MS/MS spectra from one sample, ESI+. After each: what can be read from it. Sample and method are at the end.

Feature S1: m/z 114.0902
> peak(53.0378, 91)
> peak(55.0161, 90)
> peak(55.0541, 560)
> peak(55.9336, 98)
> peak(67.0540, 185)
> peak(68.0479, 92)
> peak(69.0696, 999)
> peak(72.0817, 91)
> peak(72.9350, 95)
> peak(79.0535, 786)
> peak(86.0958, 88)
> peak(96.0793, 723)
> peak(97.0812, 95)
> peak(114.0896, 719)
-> Assigned ions: 96.0793 C6H10N+, 79.0535 C6H7+, 69.0696 C5H9+. The ion is C6H12NO+. Estimated probability 1.00. RT = 5.8 min

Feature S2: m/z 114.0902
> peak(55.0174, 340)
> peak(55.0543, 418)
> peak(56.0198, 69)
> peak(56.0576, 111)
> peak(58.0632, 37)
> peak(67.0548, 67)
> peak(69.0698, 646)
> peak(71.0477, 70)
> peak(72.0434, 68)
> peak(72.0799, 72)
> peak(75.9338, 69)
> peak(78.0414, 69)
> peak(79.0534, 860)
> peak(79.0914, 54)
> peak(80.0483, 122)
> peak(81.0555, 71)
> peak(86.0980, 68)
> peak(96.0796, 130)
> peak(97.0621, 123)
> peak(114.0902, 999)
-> Main product ions: 96.0796 C6H10N+, 80.0483 C5H6N+, 79.0534 C6H7+, 69.0698 C5H9+, 55.0543 C4H7+, 55.0174 C3H3O+. The ion is C6H12NO+. Estimated probability 1.00. RT = 5.9 min

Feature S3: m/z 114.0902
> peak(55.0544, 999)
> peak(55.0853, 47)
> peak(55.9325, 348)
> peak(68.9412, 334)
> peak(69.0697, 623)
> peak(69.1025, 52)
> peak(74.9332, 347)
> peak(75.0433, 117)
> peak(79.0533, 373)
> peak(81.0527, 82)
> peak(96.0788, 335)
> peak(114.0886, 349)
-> Peaks explained: 69.0697 C5H9+, 55.0544 C4H7+. The ion is C6H12NO+. Estimated probability 0.99. RT = 6.5 min

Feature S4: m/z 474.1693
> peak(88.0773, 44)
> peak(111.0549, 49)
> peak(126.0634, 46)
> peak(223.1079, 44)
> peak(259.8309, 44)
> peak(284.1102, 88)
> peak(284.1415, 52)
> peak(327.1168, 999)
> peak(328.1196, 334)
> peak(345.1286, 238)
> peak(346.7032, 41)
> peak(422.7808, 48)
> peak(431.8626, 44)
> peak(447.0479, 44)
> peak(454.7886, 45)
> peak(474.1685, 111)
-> C20H24N7O7+; most likely C20H23N7O7 as [M+H]+. No structure assigned. Estimated probability 0.90. RT = 7.1 min.
Candidates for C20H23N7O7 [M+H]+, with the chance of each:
0.43 Folinic acid, Nc1nc(=O)c2c([nH]1)NCC(CNc1ccc(C(=O)NC(CCC(=O)O)C(=O)O)cc1)N2C=O
0.13 CN1C(=O)c2nc(N)nc(=O)n2CC1CNc1ccc(C(=O)NC(CCC(=O)O)C(=O)O)cc1
0.12 Nc1nc(O)c2c(n1)NC(CNc1ccc(C(=O)NC(CCC(=O)O)C(=O)O)cc1)CN2C=O
0.07 10-Formyltetrahydrofolate, Nc1nc2c(c(=O)[nH]1)NC(CN(C=O)c1ccc(C(=O)NC(CCC(=O)O)C(=O)O)cc1)CN2
0.25 none of these

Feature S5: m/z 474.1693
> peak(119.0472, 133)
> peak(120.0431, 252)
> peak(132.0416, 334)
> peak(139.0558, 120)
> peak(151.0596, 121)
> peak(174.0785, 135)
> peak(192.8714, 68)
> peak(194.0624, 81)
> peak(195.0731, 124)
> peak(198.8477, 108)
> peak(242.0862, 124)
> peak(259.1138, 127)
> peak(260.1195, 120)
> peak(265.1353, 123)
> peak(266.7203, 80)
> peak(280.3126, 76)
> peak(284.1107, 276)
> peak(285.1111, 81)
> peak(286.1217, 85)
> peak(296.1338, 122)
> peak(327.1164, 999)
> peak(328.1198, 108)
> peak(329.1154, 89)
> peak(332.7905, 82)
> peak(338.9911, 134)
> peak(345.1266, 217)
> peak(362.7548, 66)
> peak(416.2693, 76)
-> Fragment formulas: 345.1266 C15H17N6O4+, 296.1338 C12H18N5O4+, 286.1217 C9H16N7O4+, 242.0862 C8H12N5O4+, 120.0431 C7H6NO+. C20H24N7O7+; most likely C20H23N7O7 as [M+H]+. No structure assigned. Estimated probability 1.00. RT = 7.2 min.
Candidates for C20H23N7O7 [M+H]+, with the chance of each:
0.30 Folinic acid, Nc1nc(=O)c2c([nH]1)NCC(CNc1ccc(C(=O)NC(CCC(=O)O)C(=O)O)cc1)N2C=O
0.22 CN1C(=O)c2nc(N)nc(=O)n2CC1CNc1ccc(C(=O)NC(CCC(=O)O)C(=O)O)cc1
0.07 Nc1nc(O)c2c(n1)NC(CNc1ccc(C(=O)NC(CCC(=O)O)C(=O)O)cc1)CN2C=O
0.05 Nc1nc2c(c(=O)n1C=O)NC(CNc1ccc(C(=O)NC(CCC(=O)O)C(=O)O)cc1)CN2
0.36 none of these

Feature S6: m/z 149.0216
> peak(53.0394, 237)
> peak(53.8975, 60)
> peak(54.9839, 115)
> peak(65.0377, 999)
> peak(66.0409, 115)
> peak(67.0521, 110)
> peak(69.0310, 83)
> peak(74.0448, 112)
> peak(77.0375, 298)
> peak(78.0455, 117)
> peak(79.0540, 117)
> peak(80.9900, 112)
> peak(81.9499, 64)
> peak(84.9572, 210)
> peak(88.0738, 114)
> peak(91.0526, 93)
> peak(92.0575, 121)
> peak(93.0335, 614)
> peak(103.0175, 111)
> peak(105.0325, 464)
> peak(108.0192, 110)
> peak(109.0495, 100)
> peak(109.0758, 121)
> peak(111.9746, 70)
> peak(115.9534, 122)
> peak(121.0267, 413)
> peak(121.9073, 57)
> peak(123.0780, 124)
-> Peaks explained: 121.0267 C7H5O2+, 105.0325 C7H5O+, 93.0335 C6H5O+, 77.0375 C6H5+, 65.0377 C5H5+. The ion is C8H5O3+. Estimated probability 0.99. RT = 8.5 min

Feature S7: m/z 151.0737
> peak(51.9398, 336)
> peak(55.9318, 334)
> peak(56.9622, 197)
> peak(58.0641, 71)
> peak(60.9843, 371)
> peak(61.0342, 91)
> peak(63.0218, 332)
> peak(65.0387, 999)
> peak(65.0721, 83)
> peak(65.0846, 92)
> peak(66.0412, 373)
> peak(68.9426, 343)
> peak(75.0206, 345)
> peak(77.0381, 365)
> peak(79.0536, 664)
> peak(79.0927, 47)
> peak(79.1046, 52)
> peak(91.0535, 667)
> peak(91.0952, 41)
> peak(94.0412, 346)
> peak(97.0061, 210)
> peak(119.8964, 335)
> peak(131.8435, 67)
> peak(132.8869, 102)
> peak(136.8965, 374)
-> Fragments: 91.0535 C7H7+, 79.0536 C6H7+, 65.0387 C5H5+. C9H11O2+; most likely C9H10O2 as [M+H]+. No structure assigned. Estimated probability 0.93. RT = 10.0 min

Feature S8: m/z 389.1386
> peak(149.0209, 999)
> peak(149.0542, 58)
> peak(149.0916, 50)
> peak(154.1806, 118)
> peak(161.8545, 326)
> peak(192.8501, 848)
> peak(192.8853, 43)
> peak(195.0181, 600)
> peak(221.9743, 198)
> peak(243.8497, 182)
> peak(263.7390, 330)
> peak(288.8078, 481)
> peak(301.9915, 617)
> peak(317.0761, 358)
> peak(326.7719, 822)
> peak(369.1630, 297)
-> No confident match or formula. RT = 11.2 min

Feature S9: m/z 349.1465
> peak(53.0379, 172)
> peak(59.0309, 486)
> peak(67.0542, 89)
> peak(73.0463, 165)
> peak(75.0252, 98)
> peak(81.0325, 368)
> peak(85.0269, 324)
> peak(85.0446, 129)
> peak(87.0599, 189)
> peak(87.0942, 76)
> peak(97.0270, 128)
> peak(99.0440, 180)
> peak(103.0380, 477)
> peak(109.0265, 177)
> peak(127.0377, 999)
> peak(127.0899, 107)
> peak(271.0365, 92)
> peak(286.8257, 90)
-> Fragments: 127.0377 C6H7O3+, 103.0380 C4H7O3+, 85.0269 C4H5O2+, 81.0325 C5H5O+. The ion is C15H25O9+. Estimated probability 1.00. RT = 11.2 min.
Candidates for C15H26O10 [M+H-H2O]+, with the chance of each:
0.30 CC(C)OC1OC(COC(=O)CC(C)(O)CC(=O)O)C(O)C(O)C1O
0.07 CC(C)OC1OC(CO)C(OC(=O)CC(C)(O)CC(=O)O)C(O)C1O
0.63 none of these

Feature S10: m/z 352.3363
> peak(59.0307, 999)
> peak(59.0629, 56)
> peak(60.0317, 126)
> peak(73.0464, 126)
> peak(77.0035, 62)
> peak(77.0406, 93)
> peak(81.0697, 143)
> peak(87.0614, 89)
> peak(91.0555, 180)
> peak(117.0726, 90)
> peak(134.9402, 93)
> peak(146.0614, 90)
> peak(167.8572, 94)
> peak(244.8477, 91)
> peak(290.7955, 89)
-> Not annotated. RT = 11.4 min

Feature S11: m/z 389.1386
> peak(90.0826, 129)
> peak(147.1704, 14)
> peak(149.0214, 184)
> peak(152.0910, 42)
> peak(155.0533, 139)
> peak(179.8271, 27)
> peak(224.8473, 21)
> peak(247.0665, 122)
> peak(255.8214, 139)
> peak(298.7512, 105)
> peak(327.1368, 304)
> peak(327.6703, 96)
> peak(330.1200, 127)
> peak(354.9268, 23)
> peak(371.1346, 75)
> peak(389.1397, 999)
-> No confident match or formula. RT = 11.8 min

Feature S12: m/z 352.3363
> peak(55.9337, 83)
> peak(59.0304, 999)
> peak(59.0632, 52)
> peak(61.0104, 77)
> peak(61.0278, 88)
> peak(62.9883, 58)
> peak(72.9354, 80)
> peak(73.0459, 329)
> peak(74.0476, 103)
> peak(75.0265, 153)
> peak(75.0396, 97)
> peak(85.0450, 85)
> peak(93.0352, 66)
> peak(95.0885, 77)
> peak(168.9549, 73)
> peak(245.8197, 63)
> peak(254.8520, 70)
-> No confident match or formula. RT = 13.3 min

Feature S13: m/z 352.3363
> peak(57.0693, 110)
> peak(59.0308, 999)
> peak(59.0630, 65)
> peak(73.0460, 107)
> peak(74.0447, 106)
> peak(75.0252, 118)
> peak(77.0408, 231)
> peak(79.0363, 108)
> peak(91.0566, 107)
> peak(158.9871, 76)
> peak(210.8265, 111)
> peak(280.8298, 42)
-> No annotation. RT = 14.8 min

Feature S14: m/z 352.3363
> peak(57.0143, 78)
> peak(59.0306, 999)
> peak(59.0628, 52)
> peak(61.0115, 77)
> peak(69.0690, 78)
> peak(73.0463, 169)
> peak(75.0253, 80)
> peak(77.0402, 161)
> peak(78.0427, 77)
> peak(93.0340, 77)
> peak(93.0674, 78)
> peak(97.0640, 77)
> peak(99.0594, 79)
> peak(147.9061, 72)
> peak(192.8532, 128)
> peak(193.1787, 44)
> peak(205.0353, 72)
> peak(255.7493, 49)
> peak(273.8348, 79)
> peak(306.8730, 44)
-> No annotation. RT = 15.3 min

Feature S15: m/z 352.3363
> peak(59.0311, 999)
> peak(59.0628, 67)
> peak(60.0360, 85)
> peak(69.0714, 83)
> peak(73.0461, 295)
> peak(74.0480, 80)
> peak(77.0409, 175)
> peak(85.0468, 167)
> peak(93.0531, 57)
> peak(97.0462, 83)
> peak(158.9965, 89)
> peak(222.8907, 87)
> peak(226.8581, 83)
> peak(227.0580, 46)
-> Not annotated. RT = 15.5 min

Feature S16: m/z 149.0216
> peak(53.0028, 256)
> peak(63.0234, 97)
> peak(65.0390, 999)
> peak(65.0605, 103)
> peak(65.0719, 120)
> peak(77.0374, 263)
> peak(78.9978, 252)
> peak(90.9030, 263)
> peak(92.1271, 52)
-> Fragment formulas: 77.0374 C6H5+, 65.0390 C5H5+, 53.0028 C3HO+. The ion is C8H5O3+. Estimated probability 0.90. RT = 17.1 min

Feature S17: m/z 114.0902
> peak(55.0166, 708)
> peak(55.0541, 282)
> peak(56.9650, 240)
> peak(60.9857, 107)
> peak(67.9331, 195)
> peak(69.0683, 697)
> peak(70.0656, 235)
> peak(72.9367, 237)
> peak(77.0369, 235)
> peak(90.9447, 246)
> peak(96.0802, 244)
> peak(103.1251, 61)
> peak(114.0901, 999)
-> Peaks explained: 69.0683 C5H9+, 55.0166 C3H3O+. The ion is C6H12NO+. Estimated probability 0.97. RT = 18.7 min.
Candidates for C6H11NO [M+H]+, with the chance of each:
0.27 Caprolactam, OC1=NCCCCC1
0.73 none of these

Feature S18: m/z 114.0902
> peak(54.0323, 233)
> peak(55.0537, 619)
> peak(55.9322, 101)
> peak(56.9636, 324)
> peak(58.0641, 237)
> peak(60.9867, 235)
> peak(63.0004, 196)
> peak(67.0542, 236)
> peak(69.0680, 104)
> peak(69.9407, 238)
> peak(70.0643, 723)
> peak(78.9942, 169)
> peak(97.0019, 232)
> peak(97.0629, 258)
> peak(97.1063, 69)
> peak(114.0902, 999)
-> Peaks explained: 70.0643 C4H8N+, 67.0542 C5H7+, 58.0641 C3H8N+, 55.0537 C4H7+. C6H12NO+; most likely C6H11NO as [M+H]+. No structure assigned. Estimated probability 0.91. RT = 19.0 min.
Candidates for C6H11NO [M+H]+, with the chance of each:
0.34 Caprolactam, OC1=NCCCCC1
0.12 2,4,5-trimethyl-2,5-dihydro-1,3-oxazole, CC1=NC(C)OC1C
0.05 1-amino-2,2-dimethylcyclopropane-1-carbaldehyde, CC1(C)CC1(N)C=O
0.49 none of these

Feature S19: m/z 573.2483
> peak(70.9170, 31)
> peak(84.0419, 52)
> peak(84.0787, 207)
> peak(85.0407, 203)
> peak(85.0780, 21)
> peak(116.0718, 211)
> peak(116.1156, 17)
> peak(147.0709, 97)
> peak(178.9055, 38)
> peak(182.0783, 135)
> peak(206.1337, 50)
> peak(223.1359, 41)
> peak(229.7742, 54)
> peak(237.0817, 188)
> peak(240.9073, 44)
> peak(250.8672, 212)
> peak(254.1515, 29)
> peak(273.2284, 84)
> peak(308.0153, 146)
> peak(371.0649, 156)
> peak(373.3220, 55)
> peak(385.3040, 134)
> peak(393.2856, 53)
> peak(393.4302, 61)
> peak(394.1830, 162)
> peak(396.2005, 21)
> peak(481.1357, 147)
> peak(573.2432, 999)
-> Not annotated. RT = 19.1 min

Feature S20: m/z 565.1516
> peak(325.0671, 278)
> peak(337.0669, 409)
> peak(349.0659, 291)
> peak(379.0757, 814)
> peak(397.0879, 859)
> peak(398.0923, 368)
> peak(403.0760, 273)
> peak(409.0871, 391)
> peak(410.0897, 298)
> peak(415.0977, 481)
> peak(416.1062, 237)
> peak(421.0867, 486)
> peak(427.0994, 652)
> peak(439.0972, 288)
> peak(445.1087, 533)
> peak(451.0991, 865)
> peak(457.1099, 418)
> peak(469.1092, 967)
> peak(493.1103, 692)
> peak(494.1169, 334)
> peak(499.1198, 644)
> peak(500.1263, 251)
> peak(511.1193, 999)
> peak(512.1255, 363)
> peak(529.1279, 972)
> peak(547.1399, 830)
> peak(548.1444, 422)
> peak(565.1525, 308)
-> [M+H]+ of C26H28O14: Isoschaftoside, O=c1cc(-c2ccc(O)cc2)oc2c(C3OC(CO)C(O)C(O)C3O)c(O)c(C3OCC(O)C(O)C3O)c(O)c12, or an isomer much like it. Estimated probability 0.98. RT = 20.9 min

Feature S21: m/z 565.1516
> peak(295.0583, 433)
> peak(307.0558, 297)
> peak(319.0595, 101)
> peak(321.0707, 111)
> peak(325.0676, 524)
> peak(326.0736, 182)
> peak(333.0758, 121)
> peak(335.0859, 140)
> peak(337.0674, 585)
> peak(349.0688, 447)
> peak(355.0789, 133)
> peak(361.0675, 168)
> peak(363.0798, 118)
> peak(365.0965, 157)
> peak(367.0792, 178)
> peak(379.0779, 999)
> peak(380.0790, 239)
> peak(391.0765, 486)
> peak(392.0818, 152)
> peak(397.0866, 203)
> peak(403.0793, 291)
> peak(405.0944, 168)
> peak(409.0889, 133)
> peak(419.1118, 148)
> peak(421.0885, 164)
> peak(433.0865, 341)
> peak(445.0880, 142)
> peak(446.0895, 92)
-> Peaks explained: 337.0674 C19H13O6+, 325.0676 C18H13O6+, 295.0583 C17H11O5+. Formula C26H28O14, ion [M+H]+. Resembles Isoschaftoside (O=c1cc(-c2ccc(O)cc2)oc2c(C3OC(CO)C(O)C(O)C3O)c(O)c(C3OCC(O)C(O)C3O)c(O)c12) but not peak for peak; possibly an isomer. Ambiguous: Schaftoside (O=c1cc(-c2ccc(O)cc2)oc2c(C3OCC(O)C(O)C3O)c(O)c(C3OC(CO)C(O)C(O)C3O)c(O)c12) fits too. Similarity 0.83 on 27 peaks. RT = 20.9 min

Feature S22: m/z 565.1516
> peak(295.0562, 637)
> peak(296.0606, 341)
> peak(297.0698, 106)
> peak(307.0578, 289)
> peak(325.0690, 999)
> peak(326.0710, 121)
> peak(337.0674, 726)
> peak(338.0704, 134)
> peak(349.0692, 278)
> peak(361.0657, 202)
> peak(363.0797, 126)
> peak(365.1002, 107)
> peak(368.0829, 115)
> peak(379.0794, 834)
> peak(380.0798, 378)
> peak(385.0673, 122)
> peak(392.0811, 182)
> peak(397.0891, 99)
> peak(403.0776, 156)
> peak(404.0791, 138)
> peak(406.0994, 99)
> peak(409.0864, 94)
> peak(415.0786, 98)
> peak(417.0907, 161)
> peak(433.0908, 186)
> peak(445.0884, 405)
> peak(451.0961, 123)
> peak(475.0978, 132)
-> Main product ions: 337.0674 C19H13O6+, 325.0690 C18H13O6+. Formula C26H28O14, ion [M+H]+. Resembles Isoschaftoside (O=c1cc(-c2ccc(O)cc2)oc2c(C3OC(CO)C(O)C(O)C3O)c(O)c(C3OCC(O)C(O)C3O)c(O)c12) but not peak for peak; possibly an isomer. The spectrum does not separate it from Schaftoside (O=c1cc(-c2ccc(O)cc2)oc2c(C3OCC(O)C(O)C3O)c(O)c(C3OC(CO)C(O)C(O)C3O)c(O)c12). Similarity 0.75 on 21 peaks. RT = 21.0 min

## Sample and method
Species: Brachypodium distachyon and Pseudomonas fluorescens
Instrument: 6520 Quadrupole Time-of-Flight LC/MS
Sample metadata: strain: Bd21 and SBW25; material: plant growth solution
Title: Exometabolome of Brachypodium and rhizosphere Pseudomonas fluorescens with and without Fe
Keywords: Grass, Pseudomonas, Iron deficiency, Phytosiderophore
